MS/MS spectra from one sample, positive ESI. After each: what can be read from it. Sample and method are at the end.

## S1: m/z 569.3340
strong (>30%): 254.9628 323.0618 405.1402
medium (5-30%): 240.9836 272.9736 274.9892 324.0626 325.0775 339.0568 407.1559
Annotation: Unassigned. Eluted at 7.7 min.

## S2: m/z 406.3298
strong (>30%): 360.3242 [C22H43NNaO+ (loss of CH2O2)]
medium (5-30%): 361.3273 406.3297 [precursor]
weak (<5%): 98.1079
Annotation: Composition C23H45NNaO3+; not identified further. Another ion of the same compound would help confirm this. Eluted at 7.8 min.

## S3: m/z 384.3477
strong (>30%): 81.0705 [C6H9+] 83.0862 [C6H11+] 95.0862 [C7H11+] 97.1018 [C7H13+] 109.1014 [C8H13+] 111.1173 [C8H15+] 123.1171 135.1171 [C10H15+] 303.3047 324.3255
Annotation: Likely formula C23H45NO3 ([M+H]+, ion C23H46NO3+). Eluted at 7.8 min.

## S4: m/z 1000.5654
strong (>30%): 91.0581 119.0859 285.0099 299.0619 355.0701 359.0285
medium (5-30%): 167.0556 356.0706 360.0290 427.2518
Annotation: No annotation. Eluted at 7.8 min.

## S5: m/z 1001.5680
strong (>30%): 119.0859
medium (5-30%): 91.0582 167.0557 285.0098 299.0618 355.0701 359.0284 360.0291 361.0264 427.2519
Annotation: No annotation. Eluted at 7.8 min.

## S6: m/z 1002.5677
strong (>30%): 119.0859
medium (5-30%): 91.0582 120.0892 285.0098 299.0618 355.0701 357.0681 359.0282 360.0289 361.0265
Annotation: No annotation. Eluted at 7.8 min.

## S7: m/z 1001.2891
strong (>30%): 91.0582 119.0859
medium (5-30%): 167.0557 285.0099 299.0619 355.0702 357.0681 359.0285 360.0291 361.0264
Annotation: Unassigned. Eluted at 7.9 min.

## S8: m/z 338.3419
strong (>30%): 57.0708 [C4H9+] 69.0707 [C5H9+] 81.0706 [C6H9+] 83.0862 [C6H11+] 95.0861 [C7H11+] 97.1018 [C7H13+] 109.1016 [C8H13+] 111.1173 [C8H15+] 121.1016 [C9H13+] 135.1171 [C10H15+]
Annotation: FA 22:1 amide, C22H43NO, [M+H]+ (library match). Eluted at 7.9 min.

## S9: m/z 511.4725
strong (>30%): 57.0708 [C4H9+] 71.0863 [C5H11+] 85.1019 [C6H13+] 101.0602 [C5H9O2+] 111.0445 [C6H7O2+] 129.0549 [C6H9O3+] 147.0653 [C6H11O4+]
medium (5-30%): 89.0604 95.0860 [C7H11+] 99.1173 [C7H15+]
Annotation: Composition C32H63O4+; not identified further. Eluted at 7.9 min.

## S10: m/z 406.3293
strong (>30%): 360.3240 [C22H43NNaO+ (loss of CH2O2)]
medium (5-30%): 98.1067 361.3272 406.3301 [precursor]
Annotation: Composition C23H45NNaO3+; not identified further. Another ion of the same compound would help confirm this. Eluted at 8.0 min.

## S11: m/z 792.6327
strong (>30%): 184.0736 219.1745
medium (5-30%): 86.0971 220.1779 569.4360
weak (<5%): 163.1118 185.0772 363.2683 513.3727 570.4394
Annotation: Not annotated. Eluted at 8.0 min.

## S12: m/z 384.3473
strong (>30%): 81.0706 [C6H9+] 83.0863 [C6H11+] 95.0863 [C7H11+] 97.1018 [C7H13+] 109.1016 [C8H13+] 111.1173 [C8H15+] 135.1170 [C10H15+] 303.3045 324.3263 [C21H42NO+ (loss of C2H4O2)] 338.3424 [C22H44NO+ (loss of CH2O2)]
Annotation: Likely formula C23H45NO3 ([M+H]+, ion C23H46NO3+). Eluted at 8.0 min.

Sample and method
Organism or sample type: Mus musculus
MS platform: Q Exactive Plus
Material: cells
Treatment: imidacloprid
Strain: Neuro-2a
Dataset: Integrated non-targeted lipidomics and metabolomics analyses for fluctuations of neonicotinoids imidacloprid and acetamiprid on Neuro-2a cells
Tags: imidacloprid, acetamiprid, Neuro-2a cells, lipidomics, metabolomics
